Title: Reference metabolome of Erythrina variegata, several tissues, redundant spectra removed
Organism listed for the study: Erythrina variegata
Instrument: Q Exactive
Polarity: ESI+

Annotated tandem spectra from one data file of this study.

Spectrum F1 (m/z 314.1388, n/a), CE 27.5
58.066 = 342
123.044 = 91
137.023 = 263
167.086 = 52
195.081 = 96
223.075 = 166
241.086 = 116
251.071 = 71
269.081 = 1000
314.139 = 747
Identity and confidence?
Ion formula C18H20NO4+; adduct and structure open. (p = 0.99).
Peaks:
314.139 precursor
269.081 C16H13O4+ (C2H7N lost)
251.071 C16H11O3+ (C2H9NO lost)
241.086 C15H13O3+ (C3H7NO lost)
223.075 C15H11O2+ (C3H9NO2 lost)
195.081 C14H11O+
167.086 C13H11+
137.023 C7H5O3+
123.044 C7H7O2+
58.066 C3H8N+

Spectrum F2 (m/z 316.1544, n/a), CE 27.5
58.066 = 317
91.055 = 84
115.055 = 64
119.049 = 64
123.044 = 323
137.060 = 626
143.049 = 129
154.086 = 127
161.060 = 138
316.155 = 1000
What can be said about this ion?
Ion C18H22NO4+, likely [M]+ of C18H22NO4; structure open. (p = 0.93).
Peaks:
316.155 precursor
161.060 C10H9O2+
154.086 C8H12NO2+
143.049 C10H7O+
137.060 C8H9O2+
123.044 C7H7O2+
119.049 C8H7O+
115.055 C9H7+
91.055 C7H7+
58.066 C3H8N+
Ranked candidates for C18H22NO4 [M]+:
C[N+]1(C)CCc2cc(O)c(O)cc2C1Cc1ccc(O)c(O)c1 (0.48)
something else (0.52)

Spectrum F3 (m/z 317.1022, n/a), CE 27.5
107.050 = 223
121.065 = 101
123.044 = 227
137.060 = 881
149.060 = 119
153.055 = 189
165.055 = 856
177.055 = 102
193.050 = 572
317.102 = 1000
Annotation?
Ion C17H17O6+, likely [M+H]+ of C17H16O6; structure open. (p = 1.00).
Peaks:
317.102 precursor
193.050 C10H9O4+
177.055 C10H9O3+
165.055 C9H9O3+
153.055 C8H9O3+
149.060 C9H9O2+
137.060 C8H9O2+
123.044 C7H7O2+
121.065 C8H9O+
107.050 C7H7O+
Ranked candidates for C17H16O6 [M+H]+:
cajanol, COc1cc(O)c2c(c1)OCC(c1ccc(O)cc1OC)C2=O (0.14)
4',7-Dihydroxy-2',5-dimethoxyisoflavanone, COc1cc(O)ccc1C1COc2cc(O)cc(OC)c2C1=O (0.05)
something else (0.81)

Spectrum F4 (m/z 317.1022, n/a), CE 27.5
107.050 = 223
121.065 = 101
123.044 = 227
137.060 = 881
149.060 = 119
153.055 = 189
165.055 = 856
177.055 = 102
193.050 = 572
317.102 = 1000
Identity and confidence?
Ion C17H17O6+, likely [M+H]+ of C17H16O6; structure open. (p = 1.00).
Peaks:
317.102 precursor
193.050 C10H9O4+
177.055 C10H9O3+
165.055 C9H9O3+
153.055 C8H9O3+
149.060 C9H9O2+
137.060 C8H9O2+
123.044 C7H7O2+
121.065 C8H9O+
107.050 C7H7O+
Ranked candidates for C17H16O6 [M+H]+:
cajanol, COc1cc(O)c2c(c1)OCC(c1ccc(O)cc1OC)C2=O (0.14)
4',7-Dihydroxy-2',5-dimethoxyisoflavanone, COc1cc(O)ccc1C1COc2cc(O)cc(OC)c2C1=O (0.05)
something else (0.81)

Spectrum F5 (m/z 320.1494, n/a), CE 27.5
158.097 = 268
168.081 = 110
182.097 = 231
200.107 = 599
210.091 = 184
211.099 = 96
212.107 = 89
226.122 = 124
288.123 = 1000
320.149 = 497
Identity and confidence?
Ion C17H22NO5+, likely [M+H]+ of C17H21NO5; structure open. (p = 0.91).
Peaks:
320.149 precursor
288.123 C16H18NO4+ (CH4O lost)
226.122 C15H16NO+ (C2H6O4 lost)
212.107 C14H14NO+
210.091 C14H12NO+
200.107 C13H14NO+
182.097 C13H12N+
168.081 C12H10N+
158.097 C11H12N+

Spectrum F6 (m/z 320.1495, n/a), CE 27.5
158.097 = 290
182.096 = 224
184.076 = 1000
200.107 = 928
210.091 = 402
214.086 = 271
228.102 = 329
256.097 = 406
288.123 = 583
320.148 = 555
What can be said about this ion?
C17H22NO5+ fits the precursor and fragments; [M+H]+ of C17H21NO5. Structure not assigned.
Peaks:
320.148 precursor
288.123 C16H18NO4+ (CH4O lost)
256.097 C15H14NO3+ (C2H8O2 lost)
228.102 C14H14NO2+ (C3H8O3 lost)
214.086 C13H12NO2+
210.091 C14H12NO+
200.107 C13H14NO+
184.076 C12H10NO+
182.096 C13H12N+
158.097 C11H12N+

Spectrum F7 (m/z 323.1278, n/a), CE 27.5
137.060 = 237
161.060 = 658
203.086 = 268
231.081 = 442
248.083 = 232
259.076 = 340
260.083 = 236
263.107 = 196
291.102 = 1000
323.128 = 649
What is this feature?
Ion formula C20H19O4+; adduct and structure open. (p = 1.00).
Peaks:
323.128 precursor
291.102 C19H15O3+ (CH4O lost)
263.107 C18H15O2+ (C2H4O2 lost)
260.083 C18H12O2+•
259.076 C18H11O2+ (C2H8O2 lost)
248.083 C17H12O2+•
231.081 C17H11O+ (C3H8O3 lost)
203.086 C16H11+
161.060 C10H9O2+
137.060 C8H9O2+

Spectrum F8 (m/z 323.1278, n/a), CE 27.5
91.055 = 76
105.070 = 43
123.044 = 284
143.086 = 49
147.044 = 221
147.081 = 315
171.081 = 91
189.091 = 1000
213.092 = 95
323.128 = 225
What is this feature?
Ion C20H19O4+, likely [M+H]+ of C20H18O4; structure open. Class: Isoflavonoids. (p = 0.95).
Peaks:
323.128 precursor
213.092 C14H13O2+
189.091 C12H13O2+
171.081 C12H11O+
147.081 C10H11O+
147.044 C9H7O2+
143.086 C11H11+
123.044 C7H7O2+
105.070 C8H9+
91.055 C7H7+
Ranked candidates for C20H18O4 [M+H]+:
Neorautenol, CC1(C)C=Cc2cc3c(cc2O1)OCC1c2ccc(O)cc2OC31 (0.07)
C=C(C)C1Cc2cc3c(cc2O1)OCC1c2ccc(O)cc2OC31 (0.05)
Shinpterocarpin, CC1(C)C=Cc2c(ccc3c2OCC2c4ccc(O)cc4OC32)O1 (0.04)
something else (0.84)

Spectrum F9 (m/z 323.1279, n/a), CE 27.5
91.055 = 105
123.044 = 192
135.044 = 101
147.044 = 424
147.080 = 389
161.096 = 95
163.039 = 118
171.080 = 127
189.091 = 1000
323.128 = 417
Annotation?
Ion C20H19O4+, likely [M+H]+ of C20H18O4; structure open. Class: Isoflavonoids. (p = 0.96).
Peaks:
323.128 precursor
189.091 C12H13O2+
171.080 C12H11O+
163.039 C9H7O3+
161.096 C11H13O+
147.080 C10H11O+
147.044 C9H7O2+
135.044 C8H7O2+
123.044 C7H7O2+
91.055 C7H7+
Ranked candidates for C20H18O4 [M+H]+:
Neorautenol, CC1(C)C=Cc2cc3c(cc2O1)OCC1c2ccc(O)cc2OC31 (0.07)
C=C(C)C1Cc2cc3c(cc2O1)OCC1c2ccc(O)cc2OC31 (0.05)
Shinpterocarpin, CC1(C)C=Cc2c(ccc3c2OCC2c4ccc(O)cc4OC32)O1 (0.04)
something else (0.84)

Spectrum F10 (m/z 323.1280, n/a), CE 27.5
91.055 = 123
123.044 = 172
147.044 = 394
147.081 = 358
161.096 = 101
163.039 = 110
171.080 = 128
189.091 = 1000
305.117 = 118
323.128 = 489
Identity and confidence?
Ion C20H19O4+, likely [M+H]+ of C20H18O4; structure open. Class: Isoflavonoids. (p = 0.96).
Peaks:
323.128 precursor
305.117 C20H17O3+ (H2O lost)
189.091 C12H13O2+
171.080 C12H11O+
163.039 C9H7O3+
161.096 C11H13O+
147.081 C10H11O+
147.044 C9H7O2+
123.044 C7H7O2+
91.055 C7H7+
Ranked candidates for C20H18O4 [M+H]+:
Neorautenol, CC1(C)C=Cc2cc3c(cc2O1)OCC1c2ccc(O)cc2OC31 (0.07)
C=C(C)C1Cc2cc3c(cc2O1)OCC1c2ccc(O)cc2OC31 (0.05)
Shinpterocarpin, CC1(C)C=Cc2c(ccc3c2OCC2c4ccc(O)cc4OC32)O1 (0.04)
something else (0.84)

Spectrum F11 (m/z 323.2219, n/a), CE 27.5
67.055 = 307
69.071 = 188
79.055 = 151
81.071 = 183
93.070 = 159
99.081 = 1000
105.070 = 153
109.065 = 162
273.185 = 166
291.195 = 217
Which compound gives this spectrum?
Ion formula C19H31O4+; adduct and structure open. (p = 1.00).
Peaks:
291.195 C18H27O3+ (CH4O lost)
273.185 C18H25O2+ (CH6O2 lost)
109.065 C7H9O+
105.070 C8H9+
99.081 C6H11O+
93.070 C7H9+
81.071 C6H9+
79.055 C6H7+
69.071 C5H9+
67.055 C5H7+

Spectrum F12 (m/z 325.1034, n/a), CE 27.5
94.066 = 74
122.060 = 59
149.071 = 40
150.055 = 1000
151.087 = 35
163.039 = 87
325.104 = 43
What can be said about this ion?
Ion formula C14H17N2O7+; adduct and structure open. (p = 0.99).
Peaks:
325.104 precursor
163.039 C9H7O3+
150.055 C8H8NO2+
149.071 C8H9N2O+
122.060 C7H8NO+
94.066 C6H8N+

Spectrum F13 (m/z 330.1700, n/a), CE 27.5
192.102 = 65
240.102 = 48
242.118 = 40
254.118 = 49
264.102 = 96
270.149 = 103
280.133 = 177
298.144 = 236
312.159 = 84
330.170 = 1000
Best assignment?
Ion C19H24NO4+, likely [M+H]+ of C19H23NO4; structure open. (p = 0.80).
Peaks:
330.170 precursor
312.159 C19H22NO3+ (H2O lost)
298.144 C18H20NO3+ (CH4O lost)
280.133 C18H18NO2+ (CH6O2 lost)
270.149 C17H20NO2+ (C2H4O2 lost)
264.102 C17H14NO2+ (C2H10O2 lost)
254.118 C16H16NO2+ (C3H8O2 lost)
242.118 C15H16NO2+ (C4H8O2 lost)
240.102 C15H14NO2+ (C4H10O2 lost)
192.102 C11H14NO2+

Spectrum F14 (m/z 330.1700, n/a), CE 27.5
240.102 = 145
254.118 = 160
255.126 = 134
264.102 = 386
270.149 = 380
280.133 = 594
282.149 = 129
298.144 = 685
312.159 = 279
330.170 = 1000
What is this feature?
Ion C19H24NO4+, likely [M+H]+ of C19H23NO4; structure open. (p = 0.80).
Peaks:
330.170 precursor
312.159 C19H22NO3+ (H2O lost)
298.144 C18H20NO3+ (CH4O lost)
282.149 C18H20NO2+ (CH4O2 lost)
280.133 C18H18NO2+ (CH6O2 lost)
270.149 C17H20NO2+ (C2H4O2 lost)
264.102 C17H14NO2+ (C2H10O2 lost)
255.126 C16H17NO2+•
254.118 C16H16NO2+ (C3H8O2 lost)
240.102 C15H14NO2+ (C4H10O2 lost)

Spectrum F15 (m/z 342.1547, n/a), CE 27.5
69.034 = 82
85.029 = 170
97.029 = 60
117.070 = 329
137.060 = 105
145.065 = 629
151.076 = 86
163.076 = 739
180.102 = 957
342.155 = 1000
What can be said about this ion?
Ion C16H24NO7+, likely [M+H]+ of C16H23NO7; structure open. (p = 0.99).
Peaks:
342.155 precursor
180.102 C10H14NO2+
163.076 C10H11O2+
151.076 C9H11O2+
145.065 C10H9O+
137.060 C8H9O2+
117.070 C9H9+
97.029 C5H5O2+
85.029 C4H5O2+
69.034 C4H5O+
Ranked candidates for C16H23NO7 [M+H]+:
CC1c2cc(O)c(O)cc2CCN1C1(CO)OCC(O)C(O)C1O (0.10)
CC1NCCc2cc(O)c(OC3OC(CO)C(O)C(O)C3O)cc21 (in silico) (0.03)
something else (0.87)

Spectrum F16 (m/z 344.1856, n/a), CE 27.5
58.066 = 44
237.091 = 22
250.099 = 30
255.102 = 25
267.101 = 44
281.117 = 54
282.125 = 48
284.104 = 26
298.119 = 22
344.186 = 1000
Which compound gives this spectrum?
Ion formula C20H26NO4+; adduct and structure open. (p = 1.00).
Peaks:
344.186 precursor
284.104 C17H16O4+•
282.125 C18H18O3+•
281.117 C18H17O3+ (C2H9NO lost)
267.101 C17H15O3+ (C3H11NO lost)
255.102 C16H15O3+ (C4H11NO lost)
250.099 C17H14O2+•
58.066 C3H8N+

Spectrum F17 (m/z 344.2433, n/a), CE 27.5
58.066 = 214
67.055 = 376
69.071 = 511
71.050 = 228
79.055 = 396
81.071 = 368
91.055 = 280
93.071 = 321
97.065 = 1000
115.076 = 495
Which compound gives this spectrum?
Ion formula C18H34NO5+; adduct and structure open. (p = 1.00).
Peaks:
115.076 C6H11O2+
97.065 C6H9O+
93.071 C7H9+
91.055 C7H7+
81.071 C6H9+
79.055 C6H7+
71.050 C4H7O+
69.071 C5H9+
67.055 C5H7+

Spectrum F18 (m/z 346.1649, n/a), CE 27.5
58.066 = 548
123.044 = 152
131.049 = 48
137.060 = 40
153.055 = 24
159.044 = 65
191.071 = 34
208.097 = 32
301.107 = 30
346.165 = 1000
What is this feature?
Ion C19H24NO5+, likely [M]+ of C19H24NO5; structure open. Class: Isoquinolines and derivatives. (p = 0.98).
Peaks:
346.165 precursor
301.107 C17H17O5+ (C2H7N lost)
208.097 C11H14NO3+
191.071 C11H11O3+
159.044 C10H7O2+
153.055 C8H9O3+
137.060 C8H9O2+
131.049 C9H7O+
123.044 C7H7O2+
58.066 C3H8N+

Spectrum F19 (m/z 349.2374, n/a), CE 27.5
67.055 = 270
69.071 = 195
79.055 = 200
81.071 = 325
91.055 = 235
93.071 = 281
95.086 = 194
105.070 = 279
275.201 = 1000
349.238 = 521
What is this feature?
Ion formula C21H33O4+; adduct and structure open. (p = 1.00).
Peaks:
349.238 precursor
275.201 C18H27O2+ (C3H6O2 lost)
105.070 C8H9+
95.086 C7H11+
93.071 C7H9+
91.055 C7H7+
81.071 C6H9+
79.055 C6H7+
69.071 C5H9+
67.055 C5H7+
Ranked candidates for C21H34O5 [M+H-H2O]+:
CCC=CCC1C(=O)C=CC1CCCCCCCC(=O)OCC(O)CO (0.38)
something else (0.62)

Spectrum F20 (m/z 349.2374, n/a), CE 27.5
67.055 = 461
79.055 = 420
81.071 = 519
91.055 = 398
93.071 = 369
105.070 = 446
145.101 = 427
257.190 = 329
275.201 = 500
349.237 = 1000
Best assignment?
Ion formula C21H33O4+; adduct and structure open. (p = 1.00).
Peaks:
349.237 precursor
275.201 C18H27O2+ (C3H6O2 lost)
257.190 C18H25O+ (C3H8O3 lost)
145.101 C11H13+
105.070 C8H9+
93.071 C7H9+
91.055 C7H7+
81.071 C6H9+
79.055 C6H7+
67.055 C5H7+
Ranked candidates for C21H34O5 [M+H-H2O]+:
CCC=CCC1C(=O)C=CC1CCCCCCCC(=O)OCC(O)CO (0.38)
something else (0.62)

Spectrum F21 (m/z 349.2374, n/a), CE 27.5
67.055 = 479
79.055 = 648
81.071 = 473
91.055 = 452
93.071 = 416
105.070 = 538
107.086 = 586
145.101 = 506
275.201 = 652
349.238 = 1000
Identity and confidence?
Ion formula C21H33O4+; adduct and structure open. (p = 1.00).
Peaks:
349.238 precursor
275.201 C18H27O2+ (C3H6O2 lost)
145.101 C11H13+
107.086 C8H11+
105.070 C8H9+
93.071 C7H9+
91.055 C7H7+
81.071 C6H9+
79.055 C6H7+
67.055 C5H7+
Ranked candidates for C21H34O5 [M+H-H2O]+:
CCC=CCC1C(=O)C=CC1CCCCCCCC(=O)OCC(O)CO (0.38)
something else (0.62)

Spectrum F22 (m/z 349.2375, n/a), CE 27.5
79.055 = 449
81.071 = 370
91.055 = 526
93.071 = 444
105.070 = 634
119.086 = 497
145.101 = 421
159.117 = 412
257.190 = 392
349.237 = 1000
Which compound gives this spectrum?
Ion formula C21H33O4+; adduct and structure open. (p = 1.00).
Peaks:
349.237 precursor
257.190 C18H25O+ (C3H8O3 lost)
159.117 C12H15+
145.101 C11H13+
119.086 C9H11+
105.070 C8H9+
93.071 C7H9+
91.055 C7H7+
81.071 C6H9+
79.055 C6H7+

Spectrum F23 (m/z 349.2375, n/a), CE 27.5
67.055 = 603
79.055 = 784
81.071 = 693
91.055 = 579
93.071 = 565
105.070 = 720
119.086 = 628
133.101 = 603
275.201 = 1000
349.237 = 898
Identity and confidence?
Ion formula C21H33O4+; adduct and structure open. (p = 1.00).
Peaks:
349.237 precursor
275.201 C18H27O2+ (C3H6O2 lost)
133.101 C10H13+
119.086 C9H11+
105.070 C8H9+
93.071 C7H9+
91.055 C7H7+
81.071 C6H9+
79.055 C6H7+
67.055 C5H7+
Ranked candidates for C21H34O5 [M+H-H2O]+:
CCC=CCC1C(=O)C=CC1CCCCCCCC(=O)OCC(O)CO (0.38)
something else (0.62)

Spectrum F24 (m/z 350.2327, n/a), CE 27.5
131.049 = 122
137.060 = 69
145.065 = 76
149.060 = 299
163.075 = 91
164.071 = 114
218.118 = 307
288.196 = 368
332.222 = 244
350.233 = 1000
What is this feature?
Ion formula C20H32NO4+; adduct and structure open. (p = 1.00).
Peaks:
350.233 precursor
332.222 C20H30NO3+ (H2O lost)
288.196 C18H26NO2+ (C2H6O2 lost)
218.118 C13H16NO2+
164.071 C9H10NO2+
163.075 C10H11O2+
149.060 C9H9O2+
145.065 C10H9O+
137.060 C8H9O2+
131.049 C9H7O+

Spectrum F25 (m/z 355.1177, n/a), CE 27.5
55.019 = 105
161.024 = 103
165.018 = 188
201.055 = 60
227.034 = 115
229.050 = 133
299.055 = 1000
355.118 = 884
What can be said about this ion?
Ion C20H19O6+, likely [M+H]+ of C20H18O6; structure open. Class: Isoflavonoids. (p = 1.00).
Peaks:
355.118 precursor
299.055 C16H11O6+ (C4H8 lost)
229.050 C13H9O4+
227.034 C13H7O4+
201.055 C12H9O3+
165.018 C8H5O4+
161.024 C9H5O3+
55.019 C3H3O+
Ranked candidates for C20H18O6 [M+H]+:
Luteone, CC(C)=CCc1c(O)cc2occ(-c3ccc(O)cc3O)c(=O)c2c1O (0.19)
2,3-Dehydrokievitone, CC(C)=CCc1c(O)cc(O)c2c(=O)c(-c3ccc(O)cc3O)coc12 (0.18)
something else (0.63)

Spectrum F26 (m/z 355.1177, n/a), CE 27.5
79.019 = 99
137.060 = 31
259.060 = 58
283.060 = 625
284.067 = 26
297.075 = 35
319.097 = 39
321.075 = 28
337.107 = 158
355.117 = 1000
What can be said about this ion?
Ion formula C20H19O6+; adduct and structure open. (p = 1.00).
Peaks:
355.117 precursor
337.107 C20H17O5+ (H2O lost)
319.097 C20H15O4+ (2 H2O lost)
297.075 C17H13O5+ (C3H6O lost)
283.060 C16H11O5+ (C4H8O lost)
259.060 C14H11O5+ (C6H8O lost)
137.060 C8H9O2+
79.019 C5H3O+

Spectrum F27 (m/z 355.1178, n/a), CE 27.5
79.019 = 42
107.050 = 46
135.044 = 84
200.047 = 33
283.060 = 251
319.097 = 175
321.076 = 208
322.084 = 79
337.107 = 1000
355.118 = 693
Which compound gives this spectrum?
Ion C20H19O6+, likely [M+H]+ of C20H18O6; structure open. (p = 0.95).
Peaks:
355.118 precursor
337.107 C20H17O5+ (H2O lost)
321.076 C19H13O5+ (CH6O lost)
319.097 C20H15O4+ (2 H2O lost)
283.060 C16H11O5+ (C4H8O lost)
135.044 C8H7O2+
107.050 C7H7O+
79.019 C5H3O+

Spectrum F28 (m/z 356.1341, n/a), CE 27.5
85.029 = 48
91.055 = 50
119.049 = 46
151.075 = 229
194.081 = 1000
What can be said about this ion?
Ion formula C16H22NO8+; adduct and structure open. (p = 1.00).
Peaks:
194.081 C10H12NO3+
151.075 C9H11O2+
119.049 C8H7O+
91.055 C7H7+
85.029 C4H5O2+

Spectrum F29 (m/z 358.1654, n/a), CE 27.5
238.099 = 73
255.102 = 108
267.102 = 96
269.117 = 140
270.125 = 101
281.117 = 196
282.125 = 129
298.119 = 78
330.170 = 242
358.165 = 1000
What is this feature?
Ion formula C20H24NO5+; adduct and structure open. (p = 0.98).
Peaks:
358.165 precursor
330.170 C19H24NO4+ (CO lost)
282.125 C18H18O3+•
281.117 C18H17O3+ (C2H7NO2 lost)
270.125 C17H18O3+•
269.117 C17H17O3+ (C3H7NO2 lost)
267.102 C17H15O3+ (C3H9NO2 lost)
255.102 C16H15O3+
238.099 C16H14O2+•

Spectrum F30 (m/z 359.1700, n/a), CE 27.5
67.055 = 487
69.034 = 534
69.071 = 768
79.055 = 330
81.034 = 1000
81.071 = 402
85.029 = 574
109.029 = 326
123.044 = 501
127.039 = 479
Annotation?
Ion formula C17H27O8+; adduct and structure open. (p = 0.93).
Peaks:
127.039 C6H7O3+
123.044 C7H7O2+
109.029 C6H5O2+
85.029 C4H5O2+
81.071 C6H9+
81.034 C5H5O+
79.055 C6H7+
69.071 C5H9+
69.034 C4H5O+
67.055 C5H7+
